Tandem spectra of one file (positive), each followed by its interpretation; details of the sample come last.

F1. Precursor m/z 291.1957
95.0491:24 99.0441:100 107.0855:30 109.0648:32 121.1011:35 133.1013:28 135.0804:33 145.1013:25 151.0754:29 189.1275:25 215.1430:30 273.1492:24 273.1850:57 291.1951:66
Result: Ion formula C18H27O3+; adduct and structure open. Elutes at 519 s.
Assigned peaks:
  m/z 95.0491 C6H7O+
  m/z 99.0441 C5H7O2+
  m/z 107.0855 C8H11+
  m/z 109.0648 C7H9O+
  m/z 133.1013 C10H13+
  m/z 135.0804 C9H11O+
  m/z 145.1013 C11H13+
  m/z 151.0754 C9H11O2+
  m/z 189.1275 C13H17O+
  m/z 215.1430 C15H19O+ (C3H8O2 lost)
  m/z 273.1850 C18H25O2+ (H2O lost)
  m/z 291.1951 C18H27O3+ (precursor)

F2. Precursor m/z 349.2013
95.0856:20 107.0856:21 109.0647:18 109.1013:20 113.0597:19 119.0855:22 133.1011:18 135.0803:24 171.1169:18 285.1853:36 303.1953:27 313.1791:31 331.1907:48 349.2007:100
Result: Ion formula C20H29O5+; adduct and structure open. Elutes at 522 s.
Assigned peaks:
  m/z 95.0856 C7H11+
  m/z 107.0856 C8H11+
  m/z 109.0647 C7H9O+
  m/z 109.1013 C8H13+
  m/z 113.0597 C6H9O2+
  m/z 119.0855 C9H11+
  m/z 133.1011 C10H13+
  m/z 135.0803 C9H11O+
  m/z 171.1169 C13H15+
  m/z 285.1853 C19H25O2+ (CH2O2 + H2O lost)
  m/z 303.1953 C19H27O3+ (CH2O2 lost)
  m/z 313.1791 C20H25O3+ (2 H2O lost)
  m/z 331.1907 C20H27O4+ (H2O lost)
  m/z 349.2007 C20H29O5+ (precursor)

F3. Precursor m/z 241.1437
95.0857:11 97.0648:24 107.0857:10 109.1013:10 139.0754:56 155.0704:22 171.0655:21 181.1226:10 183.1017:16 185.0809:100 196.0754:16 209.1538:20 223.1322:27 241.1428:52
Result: C13H21O4+; most likely C13H20O4 as [M+H]+. No structure assigned. Elutes at 522 s.
Assigned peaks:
  m/z 95.0857 C7H11+
  m/z 97.0648 C6H9O+
  m/z 107.0857 C8H11+
  m/z 109.1013 C8H13+
  m/z 139.0754 C8H11O2+
  m/z 155.0704 C8H11O3+ (C5H10O lost)
  m/z 171.0655 C8H11O4+ (C5H10 lost)
  m/z 181.1226 C11H17O2+ (C2H4O2 lost)
  m/z 183.1017 C10H15O3+ (C3H6O lost)
  m/z 185.0809 C9H13O4+ (C4H8 lost)
  m/z 223.1322 C13H19O3+ (H2O lost)
  m/z 241.1428 C13H21O4+ (precursor)

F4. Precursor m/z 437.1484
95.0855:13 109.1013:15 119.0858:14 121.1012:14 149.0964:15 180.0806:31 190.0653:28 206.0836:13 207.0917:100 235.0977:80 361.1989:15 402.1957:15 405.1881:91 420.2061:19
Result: C22H21ClN6O2, seen as [M+H]+; assigned to Losartan carboxylic acid, CCCCc1nc(Cl)c(C(=O)O)n1Cc1ccc(-c2ccccc2-c2nn[nH]n2)cc1. Elutes at 522 s.
Ranked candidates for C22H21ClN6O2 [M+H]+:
  Losartan carboxylic acid, CCCCc1nc(Cl)c(C(=O)O)n1Cc1ccc(-c2ccccc2-c2nn[nH]n2)cc1 0.96
  not listed 0.04
Assigned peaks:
  m/z 95.0855 C7H11+
  m/z 109.1013 C8H13+
  m/z 119.0858 C9H11+
  m/z 149.0964 C10H13O+
  m/z 180.0806 C13H10N+
  m/z 190.0653 C14H8N+
  m/z 206.0836 C14H10N2+•
  m/z 207.0917 C14H11N2+
  m/z 235.0977 C14H11N4+ (*Cc1ccc(-c2ccccc2-c2nn[nH]n2)cc1)

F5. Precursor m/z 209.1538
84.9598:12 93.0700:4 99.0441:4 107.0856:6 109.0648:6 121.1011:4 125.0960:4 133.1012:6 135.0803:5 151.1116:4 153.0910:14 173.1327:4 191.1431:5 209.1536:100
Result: Ion formula C13H21O2+; adduct and structure open. Elutes at 523 s.
Assigned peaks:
  m/z 93.0700 C7H9+
  m/z 99.0441 C5H7O2+
  m/z 107.0856 C8H11+
  m/z 109.0648 C7H9O+
  m/z 125.0960 C8H13O+ (C5H8O lost)
  m/z 133.1012 C10H13+ (C3H8O2 lost)
  m/z 135.0803 C9H11O+ (C4H10O lost)
  m/z 151.1116 C10H15O+ (C3H6O lost)
  m/z 153.0910 C9H13O2+ (C4H8 lost)
  m/z 173.1327 C13H17+ (2 H2O lost)
  m/z 191.1431 C13H19O+ (H2O lost)
  m/z 209.1536 C13H21O2+ (precursor)

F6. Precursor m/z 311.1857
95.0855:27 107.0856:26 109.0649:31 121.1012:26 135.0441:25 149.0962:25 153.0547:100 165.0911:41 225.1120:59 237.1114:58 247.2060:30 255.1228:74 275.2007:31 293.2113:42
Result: Ion formula C17H27O5+; adduct and structure open. Elutes at 523 s.
Assigned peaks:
  m/z 95.0855 C7H11+
  m/z 107.0856 C8H11+
  m/z 109.0649 C7H9O+
  m/z 135.0441 C8H7O2+
  m/z 149.0962 C10H13O+
  m/z 153.0547 C8H9O3+
  m/z 165.0911 C10H13O2+
  m/z 225.1120 C12H17O4+ (C5H10O lost)
  m/z 237.1114 C13H17O4+ (C4H10O lost)
  m/z 255.1228 C13H19O5+ (C4H8 lost)

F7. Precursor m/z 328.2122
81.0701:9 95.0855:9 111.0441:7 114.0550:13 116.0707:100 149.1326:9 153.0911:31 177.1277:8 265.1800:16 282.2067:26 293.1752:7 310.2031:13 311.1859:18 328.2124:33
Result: Ion formula C17H30NO5+; adduct and structure open. Elutes at 524 s.
Assigned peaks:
  m/z 81.0701 C6H9+
  m/z 95.0855 C7H11+
  m/z 111.0441 C6H7O2+
  m/z 114.0550 C5H8NO2+
  m/z 116.0707 C5H10NO2+
  m/z 149.1326 C11H17+
  m/z 153.0911 C9H13O2+
  m/z 177.1277 C12H17O+
  m/z 265.1800 C16H25O3+ (CH5NO2 lost)
  m/z 282.2067 C16H28NO3+ (CH2O2 lost)
  m/z 293.1752 C17H25O4+ (H2O + NH3 lost)
  m/z 311.1859 C17H27O5+ (NH3 lost)
  m/z 328.2124 C17H30NO5+ (precursor)

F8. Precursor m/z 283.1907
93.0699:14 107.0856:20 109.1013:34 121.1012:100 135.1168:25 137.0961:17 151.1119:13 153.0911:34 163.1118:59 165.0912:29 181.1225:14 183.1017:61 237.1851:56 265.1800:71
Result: Ion formula C16H27O4+; adduct and structure open. Elutes at 525 s.
Assigned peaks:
  m/z 93.0699 C7H9+
  m/z 107.0856 C8H11+
  m/z 109.1013 C8H13+
  m/z 135.1168 C10H15+
  m/z 137.0961 C9H13O+
  m/z 151.1119 C10H15O+
  m/z 153.0911 C9H13O2+
  m/z 163.1118 C11H15O+
  m/z 165.0912 C10H13O2+
  m/z 181.1225 C11H17O2+
  m/z 183.1017 C10H15O3+
  m/z 237.1851 C15H25O2+ (CH2O2 lost)
  m/z 265.1800 C16H25O3+ (H2O lost)

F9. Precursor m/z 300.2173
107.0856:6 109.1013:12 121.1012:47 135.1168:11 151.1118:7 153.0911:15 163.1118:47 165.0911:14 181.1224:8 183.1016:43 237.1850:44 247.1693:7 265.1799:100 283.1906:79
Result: Ion formula C16H30NO4+; adduct and structure open. Elutes at 525 s.
Assigned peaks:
  m/z 107.0856 C8H11+
  m/z 109.1013 C8H13+
  m/z 135.1168 C10H15+
  m/z 151.1118 C10H15O+
  m/z 153.0911 C9H13O2+
  m/z 163.1118 C11H15O+
  m/z 165.0911 C10H13O2+
  m/z 181.1224 C11H17O2+
  m/z 183.1016 C10H15O3+
  m/z 237.1850 C15H25O2+ (CH5NO2 lost)
  m/z 247.1693 C16H23O2+ (2 H2O + NH3 lost)
  m/z 265.1799 C16H25O3+ (H2O + NH3 lost)
  m/z 283.1906 C16H27O4+ (NH3 lost)

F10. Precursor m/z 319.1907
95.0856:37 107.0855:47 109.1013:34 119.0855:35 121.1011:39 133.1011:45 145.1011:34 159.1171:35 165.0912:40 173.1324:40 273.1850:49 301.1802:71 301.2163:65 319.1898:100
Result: Ion formula C19H27O4+; adduct and structure open. Elutes at 526 s.
Assigned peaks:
  m/z 95.0856 C7H11+
  m/z 107.0855 C8H11+
  m/z 109.1013 C8H13+
  m/z 119.0855 C9H11+
  m/z 133.1011 C10H13+
  m/z 145.1011 C11H13+
  m/z 159.1171 C12H15+
  m/z 165.0912 C10H13O2+
  m/z 173.1324 C13H17+
  m/z 273.1850 C18H25O2+ (CH2O2 lost)
  m/z 301.1802 C19H25O3+ (H2O lost)
  m/z 319.1898 C19H27O4+ (precursor)

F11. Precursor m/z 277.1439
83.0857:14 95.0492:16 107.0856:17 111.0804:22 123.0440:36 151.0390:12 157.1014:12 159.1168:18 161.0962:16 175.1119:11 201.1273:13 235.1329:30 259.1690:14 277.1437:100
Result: Ion formula C16H21O4+; adduct and structure open. Elutes at 527 s.
Assigned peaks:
  m/z 83.0857 C6H11+
  m/z 95.0492 C6H7O+
  m/z 107.0856 C8H11+
  m/z 111.0804 C7H11O+
  m/z 123.0440 C7H7O2+
  m/z 151.0390 C8H7O3+
  m/z 157.1014 C12H13+
  m/z 159.1168 C12H15+
  m/z 161.0962 C11H13O+
  m/z 175.1119 C12H15O+
  m/z 201.1273 C14H17O+ (C2H4O3 lost)
  m/z 235.1329 C14H19O3+ (C2H2O lost)
  m/z 277.1437 C16H21O4+ (precursor)

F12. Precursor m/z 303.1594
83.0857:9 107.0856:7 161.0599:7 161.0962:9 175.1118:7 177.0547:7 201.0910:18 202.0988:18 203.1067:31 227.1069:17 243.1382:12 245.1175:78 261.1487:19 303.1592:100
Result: Ion formula C18H23O4+; adduct and structure open. Elutes at 528 s.
Assigned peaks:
  m/z 83.0857 C6H11+
  m/z 107.0856 C8H11+
  m/z 161.0599 C10H9O2+
  m/z 161.0962 C11H13O+
  m/z 175.1118 C12H15O+
  m/z 177.0547 C10H9O3+
  m/z 201.0910 C13H13O2+
  m/z 202.0988 C13H14O2+•
  m/z 203.1067 C13H15O2+
  m/z 227.1069 C15H15O2+ (C3H8O2 lost)
  m/z 243.1382 C16H19O2+ (C2H4O2 lost)
  m/z 245.1175 C15H17O3+ (C3H6O lost)
  m/z 261.1487 C16H21O3+ (C2H2O lost)
  m/z 303.1592 C18H23O4+ (precursor)

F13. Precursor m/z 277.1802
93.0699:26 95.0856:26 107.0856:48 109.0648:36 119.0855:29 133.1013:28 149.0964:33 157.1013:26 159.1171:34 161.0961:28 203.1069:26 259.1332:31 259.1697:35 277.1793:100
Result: Ion formula C17H25O3+; adduct and structure open. Elutes at 529 s.
Assigned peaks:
  m/z 93.0699 C7H9+
  m/z 95.0856 C7H11+
  m/z 107.0856 C8H11+
  m/z 109.0648 C7H9O+
  m/z 119.0855 C9H11+
  m/z 133.1013 C10H13+
  m/z 149.0964 C10H13O+
  m/z 157.1013 C12H13+
  m/z 159.1171 C12H15+
  m/z 161.0961 C11H13O+
  m/z 203.1069 C13H15O2+ (C4H10O lost)
  m/z 259.1697 C17H23O2+ (H2O lost)
  m/z 277.1793 C17H25O3+ (precursor)

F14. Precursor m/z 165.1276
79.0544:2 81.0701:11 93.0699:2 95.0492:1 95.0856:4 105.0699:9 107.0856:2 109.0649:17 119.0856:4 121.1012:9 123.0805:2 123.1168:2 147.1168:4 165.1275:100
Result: Ion formula C11H17O+; adduct and structure open. Elutes at 529 s.
Assigned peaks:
  m/z 79.0544 C6H7+ (C5H10O lost)
  m/z 81.0701 C6H9+ (C5H8O lost)
  m/z 93.0699 C7H9+ (C4H8O lost)
  m/z 95.0492 C6H7O+ (C5H10 lost)
  m/z 95.0856 C7H11+ (C4H6O lost)
  m/z 105.0699 C8H9+ (C3H8O lost)
  m/z 107.0856 C8H11+ (C3H6O lost)
  m/z 109.0649 C7H9O+ (C4H8 lost)
  m/z 119.0856 C9H11+ (C2H6O lost)
  m/z 123.1168 C9H15+ (C2H2O lost)
  m/z 147.1168 C11H15+ (H2O lost)
  m/z 165.1275 C11H17O+ (precursor)

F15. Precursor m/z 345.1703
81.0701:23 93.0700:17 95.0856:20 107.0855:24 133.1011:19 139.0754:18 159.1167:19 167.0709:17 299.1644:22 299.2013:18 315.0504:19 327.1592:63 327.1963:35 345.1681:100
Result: Ion formula C20H25O5+; adduct and structure open. Elutes at 533 s.
Assigned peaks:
  m/z 81.0701 C6H9+
  m/z 93.0700 C7H9+
  m/z 95.0856 C7H11+
  m/z 107.0855 C8H11+
  m/z 133.1011 C10H13+
  m/z 139.0754 C8H11O2+
  m/z 159.1167 C12H15+
  m/z 167.0709 C9H11O3+
  m/z 299.1644 C19H23O3+ (CH2O2 lost)
  m/z 327.1592 C20H23O4+ (H2O lost)
  m/z 345.1681 C20H25O5+ (precursor)

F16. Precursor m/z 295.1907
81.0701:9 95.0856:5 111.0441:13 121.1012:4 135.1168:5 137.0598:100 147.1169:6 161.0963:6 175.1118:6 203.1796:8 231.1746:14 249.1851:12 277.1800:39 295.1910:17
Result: C17H27O4+; most likely C17H26O4 as [M+H]+. No structure assigned. Elutes at 535 s.
Assigned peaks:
  m/z 81.0701 C6H9+
  m/z 95.0856 C7H11+
  m/z 111.0441 C6H7O2+
  m/z 135.1168 C10H15+
  m/z 137.0598 C8H9O2+
  m/z 147.1169 C11H15+
  m/z 161.0963 C11H13O+
  m/z 175.1118 C12H15O+
  m/z 203.1796 C15H23+ (C2H4O4 lost)
  m/z 231.1746 C16H23O+ (CH2O2 + H2O lost)
  m/z 249.1851 C16H25O2+ (CH2O2 lost)
  m/z 277.1800 C17H25O3+ (H2O lost)
  m/z 295.1910 C17H27O4+ (precursor)

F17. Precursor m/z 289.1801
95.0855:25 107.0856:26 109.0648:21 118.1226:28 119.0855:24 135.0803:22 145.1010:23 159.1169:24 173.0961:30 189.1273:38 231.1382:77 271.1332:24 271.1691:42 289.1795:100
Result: Ion formula C18H25O3+; adduct and structure open. Elutes at 536 s.
Assigned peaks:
  m/z 95.0855 C7H11+
  m/z 107.0856 C8H11+
  m/z 109.0648 C7H9O+
  m/z 119.0855 C9H11+
  m/z 135.0803 C9H11O+
  m/z 145.1010 C11H13+
  m/z 159.1169 C12H15+
  m/z 173.0961 C12H13O+
  m/z 189.1273 C13H17O+
  m/z 231.1382 C15H19O2+ (C3H6O lost)
  m/z 271.1691 C18H23O2+ (H2O lost)
  m/z 289.1795 C18H25O3+ (precursor)

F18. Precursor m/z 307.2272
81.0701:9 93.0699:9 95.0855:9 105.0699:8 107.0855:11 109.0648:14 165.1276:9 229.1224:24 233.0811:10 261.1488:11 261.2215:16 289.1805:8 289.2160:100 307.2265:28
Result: Ion formula C19H31O3+; adduct and structure open. Elutes at 536 s.
Assigned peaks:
  m/z 81.0701 C6H9+
  m/z 93.0699 C7H9+
  m/z 95.0855 C7H11+
  m/z 105.0699 C8H9+
  m/z 107.0855 C8H11+
  m/z 109.0648 C7H9O+
  m/z 165.1276 C11H17O+
  m/z 261.2215 C18H29O+ (CH2O2 lost)
  m/z 289.2160 C19H29O2+ (H2O lost)
  m/z 307.2265 C19H31O3+ (precursor)

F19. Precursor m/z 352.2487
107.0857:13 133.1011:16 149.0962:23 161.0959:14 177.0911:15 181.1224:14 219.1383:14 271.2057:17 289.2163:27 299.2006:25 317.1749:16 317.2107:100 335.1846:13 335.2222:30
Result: C20H34NO4+; most likely C20H30O4 as [M+NH4]+. No structure assigned. Elutes at 541 s.
Assigned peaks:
  m/z 107.0857 C8H11+
  m/z 133.1011 C10H13+
  m/z 149.0962 C10H13O+
  m/z 161.0959 C11H13O+
  m/z 177.0911 C11H13O2+
  m/z 181.1224 C11H17O2+
  m/z 219.1383 C14H19O2+
  m/z 271.2057 C19H27O+ (CH7NO3 lost)
  m/z 289.2163 C19H29O2+ (CH5NO2 lost)
  m/z 299.2006 C20H27O2+ (2 H2O + NH3 lost)
  m/z 317.2107 C20H29O3+ (H2O + NH3 lost)
  m/z 335.2222 C20H31O4+ (NH3 lost)

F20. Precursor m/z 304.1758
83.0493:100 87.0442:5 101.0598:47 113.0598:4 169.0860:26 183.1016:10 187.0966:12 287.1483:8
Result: Ion formula C14H26NO6+; adduct and structure open. Elutes at 541 s.
Assigned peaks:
  m/z 83.0493 C5H7O+
  m/z 87.0442 C4H7O2+
  m/z 101.0598 C5H9O2+
  m/z 113.0598 C6H9O2+
  m/z 169.0860 C9H13O3+
  m/z 183.1016 C10H15O3+
  m/z 187.0966 C9H15O4+
  m/z 287.1483 C14H23O6+ (NH3 lost)

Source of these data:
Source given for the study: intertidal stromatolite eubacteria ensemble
Acquired on: Q Exactive
Study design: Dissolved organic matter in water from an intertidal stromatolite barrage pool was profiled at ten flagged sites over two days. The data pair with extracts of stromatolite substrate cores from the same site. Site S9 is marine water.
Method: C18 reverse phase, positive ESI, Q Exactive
Site: S4
Setting: stromatolite barrage pool
Material: pool water (dissolved organic matter)
Project: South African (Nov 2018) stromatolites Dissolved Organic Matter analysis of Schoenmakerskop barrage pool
